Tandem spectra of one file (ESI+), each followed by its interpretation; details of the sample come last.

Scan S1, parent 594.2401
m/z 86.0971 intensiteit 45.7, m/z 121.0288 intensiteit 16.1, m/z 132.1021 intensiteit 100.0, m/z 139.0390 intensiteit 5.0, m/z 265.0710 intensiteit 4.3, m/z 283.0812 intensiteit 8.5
Formula only (level 4): ion C25H40NO15+; adduct uncertain. Retention 1.9 min.
Peaks: 283.0812 = C13H15O7+; 265.0710 = C13H13O6+; 139.0390 = C7H7O3+; 121.0288 = C7H5O2+

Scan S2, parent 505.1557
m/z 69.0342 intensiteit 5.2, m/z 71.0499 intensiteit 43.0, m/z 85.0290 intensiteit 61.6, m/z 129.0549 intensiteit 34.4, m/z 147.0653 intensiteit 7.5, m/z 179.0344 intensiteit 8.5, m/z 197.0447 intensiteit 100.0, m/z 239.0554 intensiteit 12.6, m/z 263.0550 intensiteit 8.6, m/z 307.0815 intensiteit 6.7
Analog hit: Naringenin-7-O-rutinoside | CC1OC(OCC2OC(Oc3cc(O)c4c(c3)OC(c3ccc(O)cc3)CC4=O)C(O)C(O)C2O)C(O)C(O)C1O | [M+H]+ | delta -76.0313 | -C6H4. 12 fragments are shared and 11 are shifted. Likely C21H28O14, observed as [M+H]+. The link is tentative. Retention 3.4 min.
Peaks: 307.0815 = C15H15O7+; 263.0550 = C13H11O6+; 239.0554 = C11H11O6+; 197.0447 = C9H9O5+; 179.0344 = C9H7O4+; 147.0653 = C6H11O4+; 129.0549 = C6H9O3+; 85.0290 = C4H5O2+; 71.0499 = C4H7O+; 69.0342 = C4H5O+

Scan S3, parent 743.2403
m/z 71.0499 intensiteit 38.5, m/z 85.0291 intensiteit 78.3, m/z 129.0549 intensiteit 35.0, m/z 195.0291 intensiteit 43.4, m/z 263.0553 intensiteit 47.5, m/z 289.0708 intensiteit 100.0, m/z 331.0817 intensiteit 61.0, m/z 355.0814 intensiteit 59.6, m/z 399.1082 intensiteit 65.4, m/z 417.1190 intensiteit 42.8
C33H43O19+; most likely C33H42O19 as [M+H]+. No structure assigned. Likely class: Flavonoids. Retention 3.7 min.
Peaks: 417.1190 = C21H21O9+; 399.1082 = C21H19O8+; 355.0814 = C19H15O7+; 331.0817 = C17H15O7+; 289.0708 = C15H13O6+; 263.0553 = C13H11O6+; 195.0291 = C9H7O5+; 129.0549 = C6H9O3+; 85.0291 = C4H5O2+; 71.0499 = C4H7O+

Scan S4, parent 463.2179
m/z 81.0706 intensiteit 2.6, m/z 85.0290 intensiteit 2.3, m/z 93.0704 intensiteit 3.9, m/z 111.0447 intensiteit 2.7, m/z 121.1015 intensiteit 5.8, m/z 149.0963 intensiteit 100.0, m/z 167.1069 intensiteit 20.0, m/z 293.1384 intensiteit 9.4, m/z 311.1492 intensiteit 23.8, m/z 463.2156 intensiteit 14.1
Tentative composition C21H35O11+. Retention 3.8 min.
Peaks: 463.2156 = C21H35O11+ precursor; 311.1492 = C16H23O6+; 167.1069 = C10H15O2+; 149.0963 = C10H13O+; 121.1015 = C9H13+

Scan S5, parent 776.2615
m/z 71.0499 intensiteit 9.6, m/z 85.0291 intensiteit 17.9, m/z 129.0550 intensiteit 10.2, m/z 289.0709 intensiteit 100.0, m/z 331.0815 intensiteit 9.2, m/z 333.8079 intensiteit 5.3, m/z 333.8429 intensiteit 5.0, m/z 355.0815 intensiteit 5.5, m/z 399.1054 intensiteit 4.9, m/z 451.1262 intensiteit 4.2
C33H46NO20+; most likely C33H42O20 as [M+NH4]+. No structure assigned. Likely class: Flavonoids. Retention 3.8 min.
Peaks: 451.1262 = C21H23O11+; 355.0815 = C19H15O7+; 331.0815 = C17H15O7+; 289.0709 = C15H13O6+; 129.0550 = C6H9O3+; 85.0291 = C4H5O2+; 71.0499 = C4H7O+
Structure candidates for C33H42O20 [M+NH4]+, most likely first: CC1OC(OCC2OC(Oc3cc(O)c4c(c3)OC(c3ccc(OC5OC(CO)C(O)C(O)C5O)c(O)c3)CC4=O)C(O)C(O)C2O)C(O)C(O)C1O, p=0.16; none of these, p=0.84

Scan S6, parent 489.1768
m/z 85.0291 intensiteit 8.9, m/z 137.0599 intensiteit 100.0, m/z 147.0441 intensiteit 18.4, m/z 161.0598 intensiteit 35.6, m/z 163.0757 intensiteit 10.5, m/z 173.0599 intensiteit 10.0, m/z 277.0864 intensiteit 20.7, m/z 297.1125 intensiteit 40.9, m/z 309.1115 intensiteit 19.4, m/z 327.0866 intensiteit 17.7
Ion formula C25H29O10+; adduct and structure open. Retention 4.0 min.
Peaks: 327.0866 = C18H15O6+; 309.1115 = C19H17O4+; 297.1125 = C18H17O4+; 277.0864 = C18H13O3+; 173.0599 = C11H9O2+; 163.0757 = C10H11O2+; 161.0598 = C10H9O2+; 147.0441 = C9H7O2+; 137.0599 = C8H9O2+; 85.0291 = C4H5O2+

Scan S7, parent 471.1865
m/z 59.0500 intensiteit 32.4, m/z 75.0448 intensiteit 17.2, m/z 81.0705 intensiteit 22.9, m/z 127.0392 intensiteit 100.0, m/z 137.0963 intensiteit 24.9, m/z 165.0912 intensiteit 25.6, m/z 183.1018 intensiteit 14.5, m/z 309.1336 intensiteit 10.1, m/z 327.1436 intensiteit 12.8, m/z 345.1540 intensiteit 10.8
Ion formula C22H31O11+; adduct and structure open. Likely class: Saccharolipids. Retention 4.2 min.
Peaks: 345.1540 = C16H25O8+; 327.1436 = C16H23O7+; 309.1336 = C16H21O6+; 183.1018 = C10H15O3+; 165.0912 = C10H13O2+; 137.0963 = C9H13O+; 127.0392 = C6H7O3+; 81.0705 = C6H9+; 75.0448 = C3H7O2+; 59.0500 = C3H7O+

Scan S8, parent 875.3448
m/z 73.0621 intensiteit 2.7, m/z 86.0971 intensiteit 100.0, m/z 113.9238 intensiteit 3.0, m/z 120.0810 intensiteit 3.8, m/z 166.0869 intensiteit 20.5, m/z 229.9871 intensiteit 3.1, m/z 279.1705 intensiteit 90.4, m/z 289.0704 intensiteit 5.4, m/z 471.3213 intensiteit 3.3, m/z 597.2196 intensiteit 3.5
No confident match or formula. Retention 4.2 min.

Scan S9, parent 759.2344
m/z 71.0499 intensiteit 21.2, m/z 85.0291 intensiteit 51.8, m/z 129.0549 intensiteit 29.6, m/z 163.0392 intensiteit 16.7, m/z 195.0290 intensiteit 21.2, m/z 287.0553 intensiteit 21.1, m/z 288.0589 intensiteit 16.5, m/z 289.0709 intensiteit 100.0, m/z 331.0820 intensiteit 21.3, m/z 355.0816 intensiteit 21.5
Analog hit: alpha-Glucosyl Hesperidin | COc1ccc(C2CC(=O)c3c(O)cc(OC4OC(COC5OC(C)C(O)C(O)C5O)C(OC5OC(CO)C(O)C(O)C5O)C(O)C4O)cc3O2)cc1O | [M+H]+ | delta -14.0157 | -CH2. 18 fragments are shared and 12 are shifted. So [M+H]+ of C33H42O20. Probably one CH2 fewer (demethylated form or lower homolog); the site is not known. The scaffold is a hypothesis. Retention 4.2 min.
Peaks: 355.0816 = C19H15O7+; 331.0820 = C17H15O7+; 289.0709 = C15H13O6+; 195.0290 = C9H7O5+; 163.0392 = C9H7O3+; 129.0549 = C6H9O3+; 85.0291 = C4H5O2+; 71.0499 = C4H7O+

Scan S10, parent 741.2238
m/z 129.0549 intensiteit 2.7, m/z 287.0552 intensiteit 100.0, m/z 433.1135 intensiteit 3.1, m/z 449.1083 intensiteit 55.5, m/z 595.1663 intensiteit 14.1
Clitorin, CC1OC(OCC2OC(Oc3c(-c4ccc(O)cc4)oc4cc(O)cc(O)c4c3=O)C(OC3OC(C)C(O)C(O)C3O)C(O)C2O)C(O)C(O)C1O or a close isomer (C33H40O19, [M+H]+). Likely class: Flavonoids. Retention 4.3 min.
Peaks: 595.1663 = C27H31O15+; 449.1083 = C21H21O11+; 287.0552 = C15H11O6+

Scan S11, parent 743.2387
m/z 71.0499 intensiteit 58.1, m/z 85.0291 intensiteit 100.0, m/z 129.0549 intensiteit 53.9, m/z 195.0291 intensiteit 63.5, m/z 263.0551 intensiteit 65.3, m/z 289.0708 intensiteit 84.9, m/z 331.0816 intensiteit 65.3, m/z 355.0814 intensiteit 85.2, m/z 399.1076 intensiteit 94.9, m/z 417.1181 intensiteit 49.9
C33H43O19+; most likely C33H42O19 as [M+H]+. No structure assigned. Likely class: Flavonoids. Retention 4.3 min.
Peaks: 417.1181 = C21H21O9+; 399.1076 = C21H19O8+; 355.0814 = C19H15O7+; 331.0816 = C17H15O7+; 289.0708 = C15H13O6+; 263.0551 = C13H11O6+; 195.0291 = C9H7O5+; 129.0549 = C6H9O3+; 85.0291 = C4H5O2+; 71.0499 = C4H7O+

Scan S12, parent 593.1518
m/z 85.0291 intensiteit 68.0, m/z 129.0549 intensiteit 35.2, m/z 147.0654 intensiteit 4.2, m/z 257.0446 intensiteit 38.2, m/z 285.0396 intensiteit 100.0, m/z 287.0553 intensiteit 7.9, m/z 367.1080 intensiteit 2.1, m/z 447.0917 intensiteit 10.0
C27H29O15+; most likely C27H28O15 as [M+H]+. No structure assigned. Retention 4.3 min.
Peaks: 447.0917 = C21H19O11+; 287.0553 = C15H11O6+; 285.0396 = C15H9O6+; 257.0446 = C14H9O5+; 147.0654 = C6H11O4+; 129.0549 = C6H9O3+; 85.0291 = C4H5O2+
Structure candidates for C27H28O15 [M+H]+, most likely first: CC1OC(OCC2OC(Oc3ccc4c(c3)oc3c5ccc(O)c(O)c5oc(=O)c43)C(O)C(O)C2O)C(O)C(O)C1O (in silico), p=0.09; CC1OC(OC2C(Oc3ccc4c(c3)oc3c5ccc(O)c(O)c5oc(=O)c43)OC(CO)C(O)C2O)C(O)C(O)C1O (in silico), p=0.03; none of these, p=0.88

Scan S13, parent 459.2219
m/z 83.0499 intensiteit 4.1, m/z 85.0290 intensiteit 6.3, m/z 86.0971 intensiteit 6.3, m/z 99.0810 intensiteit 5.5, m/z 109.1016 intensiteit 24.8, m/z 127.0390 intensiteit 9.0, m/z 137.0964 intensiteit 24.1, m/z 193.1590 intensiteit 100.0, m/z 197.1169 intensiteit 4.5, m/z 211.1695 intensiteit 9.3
Ion formula C22H35O10+; adduct and structure open. Retention 4.3 min.
Peaks: 211.1695 = C13H23O2+; 197.1169 = C11H17O3+; 193.1590 = C13H21O+; 137.0964 = C9H13O+; 127.0390 = C6H7O3+; 109.1016 = C8H13+; 99.0810 = C6H11O+; 85.0290 = C4H5O2+; 83.0499 = C5H7O+

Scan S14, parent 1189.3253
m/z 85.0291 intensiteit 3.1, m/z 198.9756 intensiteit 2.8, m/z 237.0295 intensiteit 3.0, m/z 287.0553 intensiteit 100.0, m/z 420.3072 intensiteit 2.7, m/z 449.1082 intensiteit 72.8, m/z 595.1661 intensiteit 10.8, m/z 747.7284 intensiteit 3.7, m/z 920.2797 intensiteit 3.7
Ion formula C54H61O30+; adduct and structure open. Likely class: Flavonoids. Retention 4.4 min.
Peaks: 449.1082 = C21H21O11+; 287.0553 = C15H11O6+
Structure candidates for C27H30O15 [2M+H]+, most likely first: kaempferol-3-O-rutinoside, CC1OC(OCC2OC(Oc3c(-c4ccc(O)cc4)oc4cc(O)cc(O)c4c3=O)C(O)C(O)C2O)C(O)C(O)C1O, p=0.18; Kaempferol-7-O-neohesperidoside, CC1OC(OC2C(Oc3c(-c4ccc(O)cc4)oc4cc(O)cc(O)c4c3=O)OC(CO)C(O)C2O)C(O)C(O)C1O, p=0.05; kaempferol 3-O-rhamnoside-7-O-glucoside, CC1OC(Oc2c(-c3ccc(O)cc3)oc3cc(OC4OC(CO)C(O)C(O)C4O)cc(O)c3c2=O)C(O)C(O)C1O, p=0.04; Kaempferol 7-O-rutinoside, CC1OC(OCC2OC(Oc3cc(O)c4c(=O)c(O)c(-c5ccc(O)cc5)oc4c3)C(O)C(O)C2O)C(O)C(O)C1O, p=0.04; Kaempferol-3-O-glucoside-3''-rhamnoside, CC1OC(OC2C(O)C(CO)OC(Oc3c(-c4ccc(O)cc4)oc4cc(O)cc(O)c4c3=O)C2O)C(O)C(O)C1O, p=0.03; none of these, p=0.66

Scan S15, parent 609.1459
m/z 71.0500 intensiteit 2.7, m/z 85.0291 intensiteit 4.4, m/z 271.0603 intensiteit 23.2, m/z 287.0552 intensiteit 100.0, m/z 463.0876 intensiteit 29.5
C27H29O16+; most likely C27H28O16 as [M+H]+. No structure assigned. Likely class: Flavonoids. Retention 4.5 min.
Peaks: 463.0876 = C21H19O12+; 287.0552 = C15H11O6+; 271.0603 = C15H11O5+; 85.0291 = C4H5O2+

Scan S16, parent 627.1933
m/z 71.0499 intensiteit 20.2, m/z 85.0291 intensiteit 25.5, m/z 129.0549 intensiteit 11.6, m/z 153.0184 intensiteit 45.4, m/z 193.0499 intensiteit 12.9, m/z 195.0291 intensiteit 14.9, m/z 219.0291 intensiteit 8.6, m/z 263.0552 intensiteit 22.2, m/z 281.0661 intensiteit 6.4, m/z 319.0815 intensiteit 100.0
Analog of Methyl hesperidin (COc1ccc(C2CC(=O)c3c(O)cc(OC4OC(COC5OC(C)C(O)C(O)C5O)C(O)C(O)C4O)cc3O2)cc1OC); mass difference +1.9793, +O -CH2. (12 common, 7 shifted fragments) So [M+H]+ of C28H34O16. Treat the relationship as a lead only. Retention 4.5 min.
Peaks: 319.0815 = C16H15O7+; 281.0661 = C13H13O7+; 263.0552 = C13H11O6+; 219.0291 = C11H7O5+; 195.0291 = C9H7O5+; 193.0499 = C10H9O4+; 153.0184 = C7H5O4+; 129.0549 = C6H9O3+; 85.0291 = C4H5O2+; 71.0499 = C4H7O+

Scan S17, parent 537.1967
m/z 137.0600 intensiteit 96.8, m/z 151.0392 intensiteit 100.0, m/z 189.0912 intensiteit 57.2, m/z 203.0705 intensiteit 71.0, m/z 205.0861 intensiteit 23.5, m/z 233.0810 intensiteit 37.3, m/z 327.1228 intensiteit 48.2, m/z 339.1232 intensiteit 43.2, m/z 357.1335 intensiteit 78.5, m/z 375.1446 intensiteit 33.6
C26H33O12+; most likely C26H32O12 as [M+H]+. No structure assigned. Retention 4.6 min.
Peaks: 375.1446 = C20H23O7+; 357.1335 = C20H21O6+; 339.1232 = C20H19O5+; 327.1228 = C19H19O5+; 233.0810 = C13H13O4+; 205.0861 = C12H13O3+; 203.0705 = C12H11O3+; 189.0912 = C12H13O2+; 151.0392 = C8H7O3+; 137.0600 = C8H9O2+
Structure candidates for C26H32O12 [M+H]+, most likely first: 1-Hydroxypinoresinol 1-O-glucoside, COc1cc(C2OCC3(OC4OC(CO)C(O)C(O)C4O)C(c4ccc(O)c(OC)c4)OCC23)ccc1O, p=0.22; COc1cc(C2OCC(C(=O)c3ccc(OC4OC(CO)C(O)C(O)C4O)c(OC)c3)C2CO)ccc1O, p=0.07; none of these, p=0.71

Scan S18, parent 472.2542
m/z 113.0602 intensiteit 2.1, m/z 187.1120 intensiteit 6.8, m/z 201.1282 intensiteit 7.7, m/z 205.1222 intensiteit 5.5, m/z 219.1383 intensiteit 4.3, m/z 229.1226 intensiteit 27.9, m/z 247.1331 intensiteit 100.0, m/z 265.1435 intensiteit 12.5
C23H38NO9+; most likely C23H34O9 as [M+NH4]+. No structure assigned. Likely class: Prenol lipids. Retention 4.6 min.
Peaks: 265.1435 = C15H21O4+; 247.1331 = C15H19O3+; 229.1226 = C15H17O2+; 219.1383 = C14H19O2+; 205.1222 = C13H17O2+; 201.1282 = C14H17O+; 187.1120 = C13H15O+

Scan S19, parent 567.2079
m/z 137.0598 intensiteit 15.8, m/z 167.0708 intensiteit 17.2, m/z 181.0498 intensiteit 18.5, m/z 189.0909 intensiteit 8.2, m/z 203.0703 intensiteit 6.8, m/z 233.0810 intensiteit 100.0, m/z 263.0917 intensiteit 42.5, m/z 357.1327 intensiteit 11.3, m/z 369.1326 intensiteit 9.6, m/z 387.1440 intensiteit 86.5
C27H35O13+; most likely C27H34O13 as [M+H]+. No structure assigned. Likely class: Lignan glycosides. Retention 4.6 min.
Peaks: 387.1440 = C21H23O7+; 369.1326 = C21H21O6+; 357.1327 = C20H21O6+; 263.0917 = C14H15O5+; 233.0810 = C13H13O4+; 203.0703 = C12H11O3+; 189.0909 = C12H13O2+; 181.0498 = C9H9O4+; 167.0708 = C9H11O3+; 137.0598 = C8H9O2+
Structure candidates for C27H34O13 [M+H]+, most likely first: Fraxiresinol 1-O-glucoside, COc1cc(C2OCC3(OC4OC(CO)C(O)C(O)C4O)C(c4cc(OC)c(O)c(OC)c4)OCC23)ccc1O, p=0.19; COc1cc(CC2C(=O)OCC2C(O)c2cc(OC)c(OC3OC(CO)C(O)C(O)C3O)c(OC)c2)ccc1O, p=0.03; none of these, p=0.78

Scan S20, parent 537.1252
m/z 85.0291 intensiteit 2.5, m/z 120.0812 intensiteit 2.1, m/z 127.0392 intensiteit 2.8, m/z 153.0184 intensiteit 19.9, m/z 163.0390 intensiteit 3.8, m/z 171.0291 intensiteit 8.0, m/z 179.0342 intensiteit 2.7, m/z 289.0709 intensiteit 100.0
Ion formula C24H25O14+; adduct and structure open. Likely class: Flavonoids. Retention 4.8 min.
Peaks: 289.0709 = C15H13O6+; 171.0291 = C7H7O5+; 153.0184 = C7H5O4+

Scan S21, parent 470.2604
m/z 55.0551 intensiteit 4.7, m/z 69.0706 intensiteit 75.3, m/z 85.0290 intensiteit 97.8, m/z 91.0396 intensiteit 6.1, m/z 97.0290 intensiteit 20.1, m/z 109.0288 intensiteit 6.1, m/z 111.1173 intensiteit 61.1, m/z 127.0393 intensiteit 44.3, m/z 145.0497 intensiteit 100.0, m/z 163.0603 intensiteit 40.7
C20H40NO11+; most likely C20H36O11 as [M+NH4]+. No structure assigned. Likely class: Fatty Acyls. Retention 4.9 min.
Peaks: 163.0603 = C6H11O5+; 145.0497 = C6H9O4+; 127.0393 = C6H7O3+; 111.1173 = C8H15+; 109.0288 = C6H5O2+; 97.0290 = C5H5O2+; 91.0396 = C3H7O3+; 85.0290 = C4H5O2+; 69.0706 = C5H9+; 55.0551 = C4H7+

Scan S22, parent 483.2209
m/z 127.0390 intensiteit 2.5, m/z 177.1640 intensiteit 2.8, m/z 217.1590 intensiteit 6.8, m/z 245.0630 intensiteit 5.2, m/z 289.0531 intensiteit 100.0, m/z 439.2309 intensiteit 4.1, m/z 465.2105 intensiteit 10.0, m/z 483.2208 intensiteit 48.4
C22H36NaO10+; most likely C22H36O10 as [M+Na]+. No structure assigned. Retention 5.0 min.
Peaks: 483.2208 = C22H36NaO10+ precursor; 465.2105 = C22H34NaO9+; 439.2309 = C21H36NaO8+; 289.0531 = C9H14NaO9+; 245.0630 = C8H14NaO7+; 217.1590 = C15H21O+

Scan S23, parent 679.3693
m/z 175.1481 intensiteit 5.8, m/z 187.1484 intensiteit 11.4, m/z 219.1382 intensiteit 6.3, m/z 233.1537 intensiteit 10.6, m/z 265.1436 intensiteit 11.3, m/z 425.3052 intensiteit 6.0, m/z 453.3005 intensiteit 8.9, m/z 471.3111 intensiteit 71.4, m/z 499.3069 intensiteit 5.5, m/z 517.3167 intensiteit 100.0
C36H55O12+; most likely C36H54O12 as [M+H]+. No structure assigned. Retention 5.1 min.
Peaks: 517.3167 = C30H45O7+; 499.3069 = C30H43O6+; 471.3111 = C29H43O5+; 453.3005 = C29H41O4+; 425.3052 = C28H41O3+; 265.1436 = C15H21O4+; 233.1537 = C15H21O2+; 219.1382 = C14H19O2+; 187.1484 = C14H19+; 175.1481 = C13H19+

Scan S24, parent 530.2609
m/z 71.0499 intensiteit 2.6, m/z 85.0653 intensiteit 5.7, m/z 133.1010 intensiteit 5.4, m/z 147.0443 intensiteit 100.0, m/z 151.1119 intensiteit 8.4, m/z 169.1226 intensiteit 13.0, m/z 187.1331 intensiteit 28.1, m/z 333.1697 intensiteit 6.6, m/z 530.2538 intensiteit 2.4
C25H40NO11+; most likely C25H36O11 as [M+NH4]+. No structure assigned. Retention 5.2 min.
Peaks: 333.1697 = C19H25O5+; 187.1331 = C10H19O3+; 169.1226 = C10H17O2+; 151.1119 = C10H15O+; 147.0443 = C9H7O2+; 133.1010 = C10H13+; 85.0653 = C5H9O+

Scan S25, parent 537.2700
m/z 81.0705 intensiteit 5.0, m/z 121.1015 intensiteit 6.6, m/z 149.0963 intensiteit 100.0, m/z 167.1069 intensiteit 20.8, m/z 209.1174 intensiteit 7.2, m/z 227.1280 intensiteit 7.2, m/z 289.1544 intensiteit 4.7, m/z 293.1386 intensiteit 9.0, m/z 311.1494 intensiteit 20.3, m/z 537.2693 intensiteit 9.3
Ion formula C28H41O10+; adduct and structure open. Retention 5.2 min.
Peaks: 537.2693 = C28H41O10+ precursor; 311.1494 = C16H23O6+; 293.1386 = C16H21O5+; 227.1280 = C12H19O4+; 209.1174 = C12H17O3+; 167.1069 = C10H15O2+; 149.0963 = C10H13O+; 121.1015 = C9H13+; 81.0705 = C6H9+

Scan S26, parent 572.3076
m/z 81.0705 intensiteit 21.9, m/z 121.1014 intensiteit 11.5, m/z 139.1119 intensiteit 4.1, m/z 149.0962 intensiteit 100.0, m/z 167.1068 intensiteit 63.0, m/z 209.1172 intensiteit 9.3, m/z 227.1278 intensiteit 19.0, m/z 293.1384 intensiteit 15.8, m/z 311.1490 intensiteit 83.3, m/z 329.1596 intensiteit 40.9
C28H46NO11+; most likely C28H42O11 as [M+NH4]+. No structure assigned. Retention 5.2 min.
Peaks: 329.1596 = C16H25O7+; 311.1490 = C16H23O6+; 293.1384 = C16H21O5+; 227.1278 = C12H19O4+; 209.1172 = C12H17O3+; 167.1068 = C10H15O2+; 149.0962 = C10H13O+; 139.1119 = C9H15O+; 121.1014 = C9H13+; 81.0705 = C6H9+
Structure candidates for C28H42O11 [M+NH4]+, most likely first: CC(C)(O)C1CC=C(C(=O)OCC2OC(OCCC=CCC3C(=O)CCC3CC(=O)O)C(O)C(O)C2O)CC1, p=0.44; none of these, p=0.56

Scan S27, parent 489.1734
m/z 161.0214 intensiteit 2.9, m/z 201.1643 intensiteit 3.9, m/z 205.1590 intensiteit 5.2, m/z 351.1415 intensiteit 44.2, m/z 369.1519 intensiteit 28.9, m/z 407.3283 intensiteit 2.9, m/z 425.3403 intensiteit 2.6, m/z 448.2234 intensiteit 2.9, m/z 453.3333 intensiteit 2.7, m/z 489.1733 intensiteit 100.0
C23H30NaO10+; most likely C23H30O10 as [M+Na]+. No structure assigned. Retention 5.3 min.
Peaks: 489.1733 = C23H30NaO10+ precursor; 369.1519 = C16H26NaO8+; 351.1415 = C16H24NaO7+; 205.1590 = C14H21O+; 201.1643 = C15H21+; 161.0214 = C7H6NaO3+

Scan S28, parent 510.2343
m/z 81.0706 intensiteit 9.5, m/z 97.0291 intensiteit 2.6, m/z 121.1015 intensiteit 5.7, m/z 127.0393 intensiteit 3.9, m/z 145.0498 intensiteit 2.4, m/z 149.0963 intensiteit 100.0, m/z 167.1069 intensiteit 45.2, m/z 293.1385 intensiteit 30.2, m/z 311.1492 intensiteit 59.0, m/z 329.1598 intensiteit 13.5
C25H36NO10+; most likely C25H32O10 as [M+NH4]+. No structure assigned. Likely class: Saccharolipids. Retention 5.3 min.
Peaks: 329.1598 = C16H25O7+; 311.1492 = C16H23O6+; 293.1385 = C16H21O5+; 167.1069 = C10H15O2+; 149.0963 = C10H13O+; 121.1015 = C9H13+; 81.0706 = C6H9+
Structure candidates for C25H32O10 [M+NH4]+, most likely first: CC(C)(O)C1CC=C(C(=O)OCC2OC(Oc3ccc(C=CC(=O)O)cc3)C(O)C(O)C2O)CC1 (in silico), p=0.14; none of these, p=0.86

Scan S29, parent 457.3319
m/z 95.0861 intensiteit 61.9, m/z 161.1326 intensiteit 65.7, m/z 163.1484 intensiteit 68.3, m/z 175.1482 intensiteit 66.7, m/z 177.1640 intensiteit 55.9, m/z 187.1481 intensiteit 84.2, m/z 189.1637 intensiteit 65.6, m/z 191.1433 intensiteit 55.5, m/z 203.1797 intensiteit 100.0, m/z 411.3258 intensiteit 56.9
Ion formula C29H45O4+; adduct and structure open. Likely class: Prenol lipids. Retention 5.4 min.
Peaks: 411.3258 = C28H43O2+; 203.1797 = C15H23+; 191.1433 = C13H19O+; 189.1637 = C14H21+; 187.1481 = C14H19+; 177.1640 = C13H21+; 175.1482 = C13H19+; 163.1484 = C12H19+; 161.1326 = C12H17+; 95.0861 = C7H11+

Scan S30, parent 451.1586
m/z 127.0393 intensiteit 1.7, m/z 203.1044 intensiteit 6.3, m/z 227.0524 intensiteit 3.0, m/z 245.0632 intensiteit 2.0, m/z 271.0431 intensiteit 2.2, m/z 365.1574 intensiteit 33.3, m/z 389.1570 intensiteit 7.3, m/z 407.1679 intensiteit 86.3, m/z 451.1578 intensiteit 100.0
C20H28NaO10+; most likely C20H28O10 as [M+Na]+. No structure assigned. Retention 5.4 min.
Peaks: 451.1578 = C20H28NaO10+ precursor; 407.1679 = C19H28NaO8+; 389.1570 = C19H26NaO7+; 365.1574 = C17H26NaO7+; 203.1044 = C11H16NaO2+

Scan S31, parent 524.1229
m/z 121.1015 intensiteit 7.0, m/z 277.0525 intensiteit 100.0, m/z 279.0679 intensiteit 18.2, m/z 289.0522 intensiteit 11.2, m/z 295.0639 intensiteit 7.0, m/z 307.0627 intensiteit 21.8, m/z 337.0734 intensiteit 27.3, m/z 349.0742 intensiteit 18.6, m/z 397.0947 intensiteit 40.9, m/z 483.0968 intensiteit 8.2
Not annotated. Retention 5.4 min.

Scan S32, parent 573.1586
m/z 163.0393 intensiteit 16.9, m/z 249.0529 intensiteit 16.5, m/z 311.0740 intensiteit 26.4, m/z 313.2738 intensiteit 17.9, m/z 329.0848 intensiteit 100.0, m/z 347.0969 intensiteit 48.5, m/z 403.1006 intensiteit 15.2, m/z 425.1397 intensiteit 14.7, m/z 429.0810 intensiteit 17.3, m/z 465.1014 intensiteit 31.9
C26H30NaO13+; most likely C26H30O13 as [M+Na]+. No structure assigned. Retention 5.5 min.
Peaks: 403.1006 = C18H20NaO9+; 329.0848 = C12H18NaO9+; 311.0740 = C12H16NaO8+; 249.0529 = C14H10NaO3+; 163.0393 = C9H7O3+

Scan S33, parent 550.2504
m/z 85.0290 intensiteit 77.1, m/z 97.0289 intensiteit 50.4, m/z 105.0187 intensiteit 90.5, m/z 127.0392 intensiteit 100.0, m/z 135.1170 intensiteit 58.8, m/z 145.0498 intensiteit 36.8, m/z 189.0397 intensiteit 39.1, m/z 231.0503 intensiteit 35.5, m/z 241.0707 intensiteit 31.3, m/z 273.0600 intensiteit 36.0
C24H40NO13+; most likely C24H36O13 as [M+NH4]+. No structure assigned. Likely class: Prenol lipids. Retention 5.6 min.
Peaks: 273.0600 = C11H13O8+; 241.0707 = C11H13O6+; 231.0503 = C9H11O7+; 189.0397 = C7H9O6+; 145.0498 = C6H9O4+; 135.1170 = C10H15+; 127.0392 = C6H7O3+; 105.0187 = C3H5O4+; 97.0289 = C5H5O2+; 85.0290 = C4H5O2+

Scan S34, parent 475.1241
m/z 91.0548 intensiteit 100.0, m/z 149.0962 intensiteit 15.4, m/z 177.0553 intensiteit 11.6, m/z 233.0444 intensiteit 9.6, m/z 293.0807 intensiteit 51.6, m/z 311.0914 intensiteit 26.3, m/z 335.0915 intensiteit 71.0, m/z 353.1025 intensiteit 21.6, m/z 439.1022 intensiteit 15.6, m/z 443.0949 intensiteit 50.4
Tentative composition C23H23O11+. Retention 5.6 min.
Peaks: 439.1022 = C23H19O9+; 353.1025 = C20H17O6+; 335.0915 = C20H15O5+; 311.0914 = C18H15O5+; 293.0807 = C18H13O4+; 233.0444 = C12H9O5+; 177.0553 = C10H9O3+; 149.0962 = C10H13O+; 91.0548 = C7H7+

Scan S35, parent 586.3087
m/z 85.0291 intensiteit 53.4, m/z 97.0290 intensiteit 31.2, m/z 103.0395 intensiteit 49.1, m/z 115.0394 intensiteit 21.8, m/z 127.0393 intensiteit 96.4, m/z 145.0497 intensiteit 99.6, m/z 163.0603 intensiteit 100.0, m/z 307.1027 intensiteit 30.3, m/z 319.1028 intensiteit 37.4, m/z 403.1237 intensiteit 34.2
C25H48NO14+; most likely C25H44O14 as [M+NH4]+. No structure assigned. Retention 5.6 min.
Peaks: 319.1028 = C13H19O9+; 307.1027 = C12H19O9+; 163.0603 = C6H11O5+; 145.0497 = C6H9O4+; 127.0393 = C6H7O3+; 115.0394 = C5H7O3+; 103.0395 = C4H7O3+; 97.0290 = C5H5O2+; 85.0291 = C4H5O2+

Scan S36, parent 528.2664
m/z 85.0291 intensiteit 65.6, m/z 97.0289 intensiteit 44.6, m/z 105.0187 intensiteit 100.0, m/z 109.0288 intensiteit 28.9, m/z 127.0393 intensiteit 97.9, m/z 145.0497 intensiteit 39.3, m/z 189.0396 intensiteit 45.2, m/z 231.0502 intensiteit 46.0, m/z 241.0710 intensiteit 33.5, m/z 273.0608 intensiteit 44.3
C22H42NO13+; most likely C22H38O13 as [M+NH4]+. No structure assigned. Retention 5.6 min.
Peaks: 273.0608 = C11H13O8+; 241.0710 = C11H13O6+; 231.0502 = C9H11O7+; 189.0396 = C7H9O6+; 145.0497 = C6H9O4+; 127.0393 = C6H7O3+; 109.0288 = C6H5O2+; 105.0187 = C3H5O4+; 97.0289 = C5H5O2+; 85.0291 = C4H5O2+

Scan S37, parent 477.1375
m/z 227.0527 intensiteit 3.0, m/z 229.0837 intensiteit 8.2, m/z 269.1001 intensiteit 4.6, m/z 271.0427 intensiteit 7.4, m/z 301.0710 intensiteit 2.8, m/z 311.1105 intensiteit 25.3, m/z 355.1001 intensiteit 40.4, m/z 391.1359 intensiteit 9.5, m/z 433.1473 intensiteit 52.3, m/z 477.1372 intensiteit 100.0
C21H26NaO11+; most likely C21H26O11 as [M+Na]+. No structure assigned. Retention 5.7 min.
Peaks: 477.1372 = C21H26NaO11+ precursor; 433.1473 = C20H26NaO9+; 391.1359 = C18H24NaO8+; 355.1001 = C14H20NaO9+; 311.1105 = C13H20NaO7+; 301.0710 = C16H13O6+; 271.0427 = C9H12NaO8+; 269.1001 = C11H18NaO6+; 229.0837 = C12H14NaO3+; 227.0527 = C8H12NaO6+
Structure candidates for C21H26O11 [M+Na]+, most likely first: CC(=CCOC(=O)c1ccccc1)COC1OC(COC(=O)CC(=O)O)C(O)C(O)C1O (in silico), p=0.15; none of these, p=0.85

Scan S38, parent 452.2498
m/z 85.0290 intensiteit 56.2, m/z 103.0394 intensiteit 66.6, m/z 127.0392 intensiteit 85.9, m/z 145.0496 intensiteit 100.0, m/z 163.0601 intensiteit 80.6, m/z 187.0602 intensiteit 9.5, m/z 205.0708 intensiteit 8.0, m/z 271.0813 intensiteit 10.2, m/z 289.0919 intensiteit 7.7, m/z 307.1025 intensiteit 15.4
C20H38NO10+; most likely C20H34O10 as [M+NH4]+. No structure assigned. Likely class: Saccharolipids. Retention 5.8 min.
Peaks: 307.1025 = C12H19O9+; 205.0708 = C8H13O6+; 187.0602 = C8H11O5+; 163.0601 = C6H11O5+; 145.0496 = C6H9O4+; 127.0392 = C6H7O3+; 103.0394 = C4H7O3+; 85.0290 = C4H5O2+
Structure candidates for C20H34O10 [M+NH4]+, most likely first: C=CC(CCCCC)OC1OC(COC(=O)CC(C)(O)CC(=O)O)C(O)C(O)C1O (in silico), p=0.16; none of these, p=0.84

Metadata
Organism or sample type: Mentha x piperita
Instrument: Orbitrap Fusion
Setting: botanical garden, adult live plants
Material: leaf
Project: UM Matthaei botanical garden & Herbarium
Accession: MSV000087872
